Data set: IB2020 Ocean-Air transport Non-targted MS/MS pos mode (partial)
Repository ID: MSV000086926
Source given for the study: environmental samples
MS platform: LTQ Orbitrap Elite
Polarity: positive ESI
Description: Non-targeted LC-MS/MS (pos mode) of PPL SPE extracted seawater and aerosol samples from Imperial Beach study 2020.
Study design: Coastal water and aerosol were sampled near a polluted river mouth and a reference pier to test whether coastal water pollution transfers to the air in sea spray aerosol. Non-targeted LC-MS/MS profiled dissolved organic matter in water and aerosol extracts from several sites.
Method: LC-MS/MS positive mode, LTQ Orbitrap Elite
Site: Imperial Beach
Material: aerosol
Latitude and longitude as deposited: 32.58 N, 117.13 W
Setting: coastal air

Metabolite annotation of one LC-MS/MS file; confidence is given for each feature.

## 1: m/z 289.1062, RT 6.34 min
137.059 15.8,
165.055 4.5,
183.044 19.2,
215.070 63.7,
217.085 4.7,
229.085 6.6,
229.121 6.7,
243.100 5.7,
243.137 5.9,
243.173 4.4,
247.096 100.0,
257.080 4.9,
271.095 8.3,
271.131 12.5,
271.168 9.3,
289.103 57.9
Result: The ion is C16H17O5+.
Annotated peaks: 137.059 C8H9O2+ | 165.055 C9H9O3+ | 183.044 C12H7O2+ | 215.070 C13H11O3+ | 217.085 C13H13O3+ | 229.085 C14H13O3+ | 243.100 C15H15O3+ | 247.096 C14H15O4+ | 257.080 C15H13O4+ | 271.095 C16H15O4+ | 289.103 C16H17O5+ (precursor)

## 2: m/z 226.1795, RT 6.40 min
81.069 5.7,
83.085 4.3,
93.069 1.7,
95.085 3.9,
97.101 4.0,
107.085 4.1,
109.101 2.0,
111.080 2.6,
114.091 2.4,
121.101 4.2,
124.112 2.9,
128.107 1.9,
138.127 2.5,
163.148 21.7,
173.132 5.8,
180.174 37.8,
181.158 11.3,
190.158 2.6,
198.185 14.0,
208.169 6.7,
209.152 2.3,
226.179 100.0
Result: The ion is C13H24NO2+.
Annotated peaks: 81.069 C6H9+ | 83.085 C6H11+ | 93.069 C7H9+ | 95.085 C7H11+ | 97.101 C7H13+ | 107.085 C8H11+ | 109.101 C8H13+ | 111.080 C7H11O+ | 114.091 C6H12NO+ | 121.101 C9H13+ | 124.112 C8H14N+ | 128.107 C7H14NO+ | 138.127 C9H16N+ | 163.148 C12H19+ | 173.132 C13H17+ | 180.174 C12H22N+ | 181.158 C12H21O+ | 190.158 C13H20N+ | 198.185 C12H24NO+ | 208.169 C13H22NO+ | 209.152 C13H21O2+ | 226.179 C13H24NO2+ (precursor)

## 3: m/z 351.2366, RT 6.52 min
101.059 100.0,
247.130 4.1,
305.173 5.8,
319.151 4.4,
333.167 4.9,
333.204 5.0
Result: The ion is C17H35O7+. Another ion of the same compound would help confirm this.
Annotated peaks: 101.059 C5H9O2+

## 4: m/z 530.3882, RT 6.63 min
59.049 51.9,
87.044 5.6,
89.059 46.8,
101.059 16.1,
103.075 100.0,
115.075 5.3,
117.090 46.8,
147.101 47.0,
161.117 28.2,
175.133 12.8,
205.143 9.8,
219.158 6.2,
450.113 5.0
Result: Ion C25H56NO10+, likely [M+NH4]+ of C25H52O10; structure open. Class: Organooxygen compounds.
Candidates for C25H52O10 [M+NH4]+, with the chance of each: CC(CO)OCC(C)OCC(C)OCC(C)OCC(C)OCC(C)OCC(C)OCCOCCO (in silico): 13% | not listed: 87%
Annotated peaks: 59.049 C3H7O+ | 87.044 C4H7O2+ | 89.059 C4H9O2+ | 101.059 C5H9O2+ | 103.075 C5H11O2+ | 115.075 C6H11O2+ | 117.090 C6H13O2+ | 147.101 C7H15O3+ | 161.117 C8H17O3+ | 175.133 C9H19O3+ | 205.143 C10H21O4+ | 219.158 C11H23O4+

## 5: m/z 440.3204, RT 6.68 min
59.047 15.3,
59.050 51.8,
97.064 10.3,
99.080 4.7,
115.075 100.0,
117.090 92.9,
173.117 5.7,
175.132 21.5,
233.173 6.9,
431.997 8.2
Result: Ion C21H46NO8+, likely [M+NH4]+ of C21H42O8; structure open. Class: Organooxygen compounds.
Candidates for C21H42O8 [M+NH4]+, with the chance of each: CC(O)COC(C)COC(C)COC(C)COC(C)COC(C)COCC1CO1 (in silico): 11% | CC(CO)OCC(C)OCC(C)OCC(C)OCC(C)OCC(C)OCC1CO1 (in silico): 4% | not listed: 85%
Annotated peaks: 59.050 C3H7O+ | 97.064 C6H9O+ | 99.080 C6H11O+ | 115.075 C6H11O2+ | 117.090 C6H13O2+ | 173.117 C9H17O3+ | 175.132 C9H19O3+ | 233.173 C12H25O4+

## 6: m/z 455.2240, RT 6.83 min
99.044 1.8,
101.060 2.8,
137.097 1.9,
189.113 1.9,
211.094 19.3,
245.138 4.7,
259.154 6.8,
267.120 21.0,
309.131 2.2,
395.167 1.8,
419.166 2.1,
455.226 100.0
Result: Ion C21H36NaO9+, likely [M+Na]+ of C21H36O9; structure open.
Annotated peaks: 99.044 C5H7O2+ | 101.060 C5H9O2+ | 211.094 C9H16NaO4+ | 245.138 C12H21O5+ | 267.120 C12H20NaO5+ | 395.167 C18H28NaO8+ | 455.226 C21H36NaO9+ (precursor)

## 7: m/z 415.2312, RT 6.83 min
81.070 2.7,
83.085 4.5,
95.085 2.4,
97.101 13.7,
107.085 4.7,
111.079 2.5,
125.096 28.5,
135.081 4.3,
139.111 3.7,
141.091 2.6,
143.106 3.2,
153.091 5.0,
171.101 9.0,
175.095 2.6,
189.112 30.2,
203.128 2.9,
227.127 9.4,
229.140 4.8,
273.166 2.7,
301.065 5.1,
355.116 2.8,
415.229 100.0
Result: The ion is C21H35O8+.
Annotated peaks: 81.070 C6H9+ | 83.085 C6H11+ | 95.085 C7H11+ | 97.101 C7H13+ | 107.085 C8H11+ | 111.079 C7H11O+ | 125.096 C8H13O+ | 135.081 C9H11O+ | 139.111 C9H15O+ | 141.091 C8H13O2+ | 143.106 C8H15O2+ | 153.091 C9H13O2+ | 171.101 C9H15O3+ | 175.095 C8H15O4+ | 189.112 C9H17O4+ | 203.128 C10H19O4+ | 227.127 C12H19O4+ | 415.229 C21H35O8+ (precursor)

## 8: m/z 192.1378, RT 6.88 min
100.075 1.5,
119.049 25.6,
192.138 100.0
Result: The ion is C12H18NO+.
Annotated peaks: 100.075 C5H10NO+ | 119.049 C8H7O+ | 192.138 C12H18NO+ (precursor)

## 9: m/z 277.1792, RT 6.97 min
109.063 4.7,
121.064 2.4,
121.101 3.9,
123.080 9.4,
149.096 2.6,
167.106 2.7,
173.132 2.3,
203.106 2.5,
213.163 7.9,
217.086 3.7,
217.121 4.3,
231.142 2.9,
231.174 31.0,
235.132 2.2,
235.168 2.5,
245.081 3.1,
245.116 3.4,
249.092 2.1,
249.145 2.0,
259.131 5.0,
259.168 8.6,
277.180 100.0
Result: The ion is C17H25O3+.
Annotated peaks: 121.064 C8H9O+ | 121.101 C9H13+ | 123.080 C8H11O+ | 149.096 C10H13O+ | 167.106 C10H15O2+ | 173.132 C13H17+ | 203.106 C13H15O2+ | 213.163 C16H21+ | 217.121 C14H17O2+ | 231.174 C16H23O+ | 235.132 C14H19O3+ | 235.168 C15H23O2+ | 259.168 C17H23O2+ | 277.180 C17H25O3+ (precursor)

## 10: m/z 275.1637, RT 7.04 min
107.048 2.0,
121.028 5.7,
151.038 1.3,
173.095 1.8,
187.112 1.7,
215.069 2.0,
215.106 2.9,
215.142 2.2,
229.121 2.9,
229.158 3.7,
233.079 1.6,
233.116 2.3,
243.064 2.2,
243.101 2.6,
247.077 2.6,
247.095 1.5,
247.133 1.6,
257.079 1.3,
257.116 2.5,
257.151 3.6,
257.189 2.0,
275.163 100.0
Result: Ion C17H23O3+, likely [M+H]+ of C17H22O3; structure open.
Candidates for C17H22O3 [M+H]+, with the chance of each: Podocarpic acid, CC1(C(=O)O)CCCC2(C)c3cc(O)ccc3CCC12: 40% | 13-Hydroxy-8,11,13-podocarpatrien-18-oic acid, CC1(C(=O)O)CCCC2(C)c3ccc(O)cc3CCC12: 9% | not listed: 51%
Annotated peaks: 107.048 C7H7O+ | 121.028 C7H5O2+ | 151.038 C8H7O3+ | 173.095 C12H13O+ | 187.112 C13H15O+ | 215.106 C14H15O2+ | 215.142 C15H19O+ | 229.121 C15H17O2+ | 229.158 C16H21O+ | 233.116 C14H17O3+ | 247.133 C15H19O3+ | 275.163 C17H23O3+ (precursor)

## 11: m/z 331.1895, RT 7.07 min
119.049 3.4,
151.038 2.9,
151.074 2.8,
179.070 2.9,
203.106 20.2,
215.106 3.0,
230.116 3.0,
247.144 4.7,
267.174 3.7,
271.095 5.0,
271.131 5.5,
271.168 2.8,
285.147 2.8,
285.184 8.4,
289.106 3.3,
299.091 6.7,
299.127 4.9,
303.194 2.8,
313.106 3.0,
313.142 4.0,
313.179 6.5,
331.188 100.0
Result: The ion is C20H27O4+.
Candidates for C20H26O4 [M+H]+, with the chance of each: Carnosol, CC(C)c1cc2c(c(O)c1O)C13CCCC(C)(C)C1CC2OC3=O: 10% | not listed: 90%
Annotated peaks: 119.049 C8H7O+ | 151.038 C8H7O3+ | 151.074 C9H11O2+ | 179.070 C10H11O3+ | 203.106 C13H15O2+ | 215.106 C14H15O2+ | 267.174 C19H23O+ | 271.168 C18H23O2+ | 285.147 C18H21O3+ | 285.184 C19H25O2+ | 303.194 C19H27O3+ | 313.179 C20H25O3+ | 331.188 C20H27O4+ (precursor)

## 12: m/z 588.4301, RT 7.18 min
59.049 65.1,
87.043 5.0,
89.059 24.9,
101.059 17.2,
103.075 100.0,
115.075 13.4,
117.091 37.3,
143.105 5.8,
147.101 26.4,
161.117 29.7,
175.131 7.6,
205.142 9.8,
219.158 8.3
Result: Ion C28H62NO11+, likely [M+NH4]+ of C28H58O11; structure open.
Candidates for C28H58O11 [M+NH4]+, with the chance of each: CC(CO)OCC(C)OCC(C)OCC(C)OCC(C)OCC(C)OCC(C)OCC(C)OCCOCCO (in silico): 15% | CC(O)COC(C)COC(C)COC(C)COC(C)COC(C)COC(C)COC(C)COCCOCCO (in silico): 4% | COCC(O)COC(C)COC(C)COC(C)COC(C)COC(C)COC(C)COC(C)COC(C)CO: 4% | not listed: 77%
Annotated peaks: 59.049 C3H7O+ | 87.043 C4H7O2+ | 89.059 C4H9O2+ | 101.059 C5H9O2+ | 103.075 C5H11O2+ | 115.075 C6H11O2+ | 117.091 C6H13O2+ | 143.105 C8H15O2+ | 147.101 C7H15O3+ | 161.117 C8H17O3+ | 175.131 C9H19O3+ | 205.142 C10H21O4+ | 219.158 C11H23O4+

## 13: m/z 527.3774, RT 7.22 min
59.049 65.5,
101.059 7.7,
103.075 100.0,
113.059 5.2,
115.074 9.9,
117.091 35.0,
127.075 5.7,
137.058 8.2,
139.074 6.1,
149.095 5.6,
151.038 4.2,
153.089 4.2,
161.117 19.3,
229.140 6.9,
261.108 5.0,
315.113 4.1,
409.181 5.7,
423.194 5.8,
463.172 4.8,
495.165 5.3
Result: Ion C26H55O10+, likely [M+H]+ of C26H54O10; structure open.
Annotated peaks: 59.049 C3H7O+ | 101.059 C5H9O2+ | 103.075 C5H11O2+ | 113.059 C6H9O2+ | 115.074 C6H11O2+ | 117.091 C6H13O2+ | 127.075 C7H11O2+ | 137.058 C8H9O2+ | 139.074 C8H11O2+ | 149.095 C10H13O+ | 151.038 C8H7O3+ | 161.117 C8H17O3+

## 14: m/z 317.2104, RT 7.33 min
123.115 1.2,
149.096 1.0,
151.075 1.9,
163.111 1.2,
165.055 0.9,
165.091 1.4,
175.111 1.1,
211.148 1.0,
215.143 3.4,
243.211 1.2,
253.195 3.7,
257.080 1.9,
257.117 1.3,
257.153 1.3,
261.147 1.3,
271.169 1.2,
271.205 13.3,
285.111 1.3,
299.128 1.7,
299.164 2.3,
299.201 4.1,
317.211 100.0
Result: Ion C20H29O3+, likely [M+H]+ of C20H28O3; structure open.
Candidates for C20H28O3 [M+H]+, with the chance of each: 7-oxo-13-epi-pimara-8,15-dien-18-oic acid, C=CC1(C)CCC2=C(C1)C(=O)CC1C(C)(C(=O)O)CCCC21C: 6% | C=CC1(C)CCC2=C(CCC3C(C)(C(=O)O)CCCC23C)C1=O: 6% | C=CC1(C)CC2CCC3C(C)(C(=O)O)CCCC3(C)C2=CC1=O: 3% | not listed: 85%
Annotated peaks: 149.096 C10H13O+ | 151.075 C9H11O2+ | 163.111 C11H15O+ | 165.055 C9H9O3+ | 165.091 C10H13O2+ | 175.111 C12H15O+ | 211.148 C16H19+ | 215.143 C15H19O+ | 253.195 C19H25+ | 257.153 C17H21O2+ | 261.147 C16H21O3+ | 271.169 C18H23O2+ | 271.205 C19H27O+ | 317.211 C20H29O3+ (precursor)

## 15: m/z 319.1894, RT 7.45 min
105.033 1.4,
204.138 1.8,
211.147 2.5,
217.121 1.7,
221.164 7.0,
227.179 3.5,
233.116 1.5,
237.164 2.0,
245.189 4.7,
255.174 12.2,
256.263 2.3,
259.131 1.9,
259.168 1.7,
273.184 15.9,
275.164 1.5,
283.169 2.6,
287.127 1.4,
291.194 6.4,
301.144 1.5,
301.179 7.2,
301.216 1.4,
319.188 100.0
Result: Ion C19H27O4+, likely [M+H]+ of C19H26O4; structure open.
Annotated peaks: 105.033 C7H5O+ | 211.147 C16H19+ | 217.121 C14H17O2+ | 227.179 C17H23+ | 233.116 C14H17O3+ | 237.164 C18H21+ | 245.189 C17H25O+ | 255.174 C18H23O+ | 259.131 C16H19O3+ | 259.168 C17H23O2+ | 273.184 C18H25O2+ | 275.164 C17H23O3+ | 283.169 C19H23O2+ | 291.194 C18H27O3+ | 301.179 C19H25O3+ | 319.188 C19H27O4+ (precursor)

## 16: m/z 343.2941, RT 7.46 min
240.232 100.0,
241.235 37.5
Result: The ion is C19H39N2O3+.
Annotated peaks: 240.232 C15H30NO+

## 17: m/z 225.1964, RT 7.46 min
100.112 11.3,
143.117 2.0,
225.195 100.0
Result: C13H24N2O, seen as [M+H]+; assigned to Dicyclohexylurea, O=C(NC1CCCCC1)NC1CCCCC1.
Candidates for C13H24N2O [M+H]+, with the chance of each: Dicyclohexylurea, O=C(NC1CCCCC1)NC1CCCCC1: 94% | not listed: 6%
Annotated peaks: 100.112 C6H14N+ | 143.117 C7H15N2O+ | 225.195 C13H25N2O+ (precursor)

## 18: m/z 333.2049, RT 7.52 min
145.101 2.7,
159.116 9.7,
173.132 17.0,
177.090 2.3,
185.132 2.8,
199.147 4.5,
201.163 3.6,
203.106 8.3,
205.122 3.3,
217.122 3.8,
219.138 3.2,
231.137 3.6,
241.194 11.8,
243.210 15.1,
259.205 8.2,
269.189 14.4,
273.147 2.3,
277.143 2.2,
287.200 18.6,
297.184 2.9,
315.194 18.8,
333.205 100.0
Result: Ion C20H29O4+, likely [M+H]+ of C20H28O4; structure open.
Annotated peaks: 145.101 C11H13+ | 159.116 C12H15+ | 173.132 C13H17+ | 177.090 C11H13O2+ | 185.132 C14H17+ | 199.147 C15H19+ | 201.163 C15H21+ | 203.106 C13H15O2+ | 205.122 C13H17O2+ | 217.122 C14H17O2+ | 219.138 C14H19O2+ | 231.137 C15H19O2+ | 241.194 C18H25+ | 243.210 C18H27+ | 259.205 C18H27O+ | 269.189 C19H25O+ | 273.147 C17H21O3+ | 277.143 C16H21O4+ | 287.200 C19H27O2+ | 297.184 C20H25O2+ | 315.194 C20H27O3+ | 333.205 C20H29O4+ (precursor)

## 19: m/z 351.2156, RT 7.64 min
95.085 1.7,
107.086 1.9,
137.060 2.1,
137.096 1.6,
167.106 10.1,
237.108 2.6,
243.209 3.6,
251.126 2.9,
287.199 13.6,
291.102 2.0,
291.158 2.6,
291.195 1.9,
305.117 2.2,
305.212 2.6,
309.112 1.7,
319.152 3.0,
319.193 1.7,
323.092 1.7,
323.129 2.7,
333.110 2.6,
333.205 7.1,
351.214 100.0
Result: The ion is C20H31O5+.
Annotated peaks: 95.085 C7H11+ | 107.086 C8H11+ | 137.060 C8H9O2+ | 137.096 C9H13O+ | 167.106 C10H15O2+ | 287.199 C19H27O2+ | 291.158 C17H23O4+ | 291.195 C18H27O3+ | 333.205 C20H29O4+ | 351.214 C20H31O5+ (precursor)

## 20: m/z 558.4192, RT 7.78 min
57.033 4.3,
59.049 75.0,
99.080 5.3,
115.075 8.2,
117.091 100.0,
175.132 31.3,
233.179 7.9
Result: C27H56O10, seen as [M+NH4]+; assigned to PPG (9), CC(O)COC(C)COC(C)COC(C)COC(C)COC(C)COC(C)COC(C)COC(C)CO.
Candidates for C27H56O10 [M+NH4]+, with the chance of each: PPG (9), CC(O)COC(C)COC(C)COC(C)COC(C)COC(C)COC(C)COC(C)COC(C)CO: 95% | not listed: 5%
Annotated peaks: 57.033 C3H5O+ | 59.049 C3H7O+ | 99.080 C6H11O+ | 115.075 C6H11O2+ | 117.091 C6H13O2+ | 175.132 C9H19O3+

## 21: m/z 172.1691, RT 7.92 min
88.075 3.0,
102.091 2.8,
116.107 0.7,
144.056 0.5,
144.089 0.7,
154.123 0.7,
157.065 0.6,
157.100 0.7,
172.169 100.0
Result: Ion C10H22NO+, likely [M+H]+ of C10H21NO; structure open.
Candidates for C10H21NO [M+H]+, with the chance of each: Decanamide, CCCCCCCCCC(N)=O: 13% | not listed: 87%
Annotated peaks: 88.075 C4H10NO+ | 102.091 C5H12NO+ | 116.107 C6H14NO+ | 172.169 C10H22NO+ (precursor)

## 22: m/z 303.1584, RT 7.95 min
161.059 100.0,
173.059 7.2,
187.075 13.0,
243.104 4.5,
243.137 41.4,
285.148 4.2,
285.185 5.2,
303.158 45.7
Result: Ion C18H23O4+, likely [M+H]+ of C18H22O4; structure open.
Candidates for C18H22O4 [M+H]+, with the chance of each: COC(=O)C1(C)CCCC2(C)c3ccc(O)cc3C(=O)CC12: 10% | COC(=O)C1(C)CCCC2(C)c3cc(O)c(O)cc3C=CC12: 8% | COC(=O)C1(C)CCCC2(C)c3cc(O)ccc3C(=O)CC12 (in silico): 3% | not listed: 79%
Annotated peaks: 161.059 C10H9O2+ | 173.059 C11H9O2+ | 187.075 C12H11O2+ | 243.137 C16H19O2+ | 285.148 C18H21O3+ | 303.158 C18H23O4+ (precursor)

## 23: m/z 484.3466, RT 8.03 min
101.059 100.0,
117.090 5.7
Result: Ion C23H50NO9+, likely [M+NH4]+ of C23H46O9; structure open.
Candidates for C23H46O9 [M+NH4]+, with the chance of each: CC(=O)OC(C)COC(C)COC(C)COC(C)COC(C)COC(C)COC(C)CO (in silico): 10% | CC(=O)OCC(C)OCC(C)OCC(C)OCC(C)OCC(C)OCC(C)OCC(C)O (in silico): 9% | not listed: 81%
Annotated peaks: 101.059 C5H9O2+ | 117.090 C6H13O2+

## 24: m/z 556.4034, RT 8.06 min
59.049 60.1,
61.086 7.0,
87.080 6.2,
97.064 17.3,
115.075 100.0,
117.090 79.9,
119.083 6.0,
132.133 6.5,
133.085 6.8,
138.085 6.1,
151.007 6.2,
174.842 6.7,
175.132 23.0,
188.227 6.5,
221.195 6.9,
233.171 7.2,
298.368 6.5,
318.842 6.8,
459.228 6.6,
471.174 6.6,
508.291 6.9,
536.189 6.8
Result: Ion C27H58NO10+, likely [M+NH4]+ of C27H54O10; structure open.
Candidates for C27H54O10 [M+NH4]+, with the chance of each: CC(O)COC(C)COC(C)COC(C)COC(C)COC(C)COC(C)COC(C)COCC1CO1 (in silico): 11% | CC(CO)OCC(C)OCC(C)OCC(C)OCC(C)OCC(C)OCC(C)OCC(C)OCC1CO1 (in silico): 3% | not listed: 86%
Annotated peaks: 59.049 C3H7O+ | 87.080 C5H11O+ | 97.064 C6H9O+ | 115.075 C6H11O2+ | 117.090 C6H13O2+ | 133.085 C6H13O3+ | 175.132 C9H19O3+

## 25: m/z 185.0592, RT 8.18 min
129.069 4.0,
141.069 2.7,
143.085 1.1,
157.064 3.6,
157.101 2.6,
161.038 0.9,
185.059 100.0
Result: The ion is C12H9O2+.
Annotated peaks: 129.069 C10H9+ | 141.069 C11H9+ | 157.064 C11H9O+ | 185.059 C12H9O2+ (precursor)
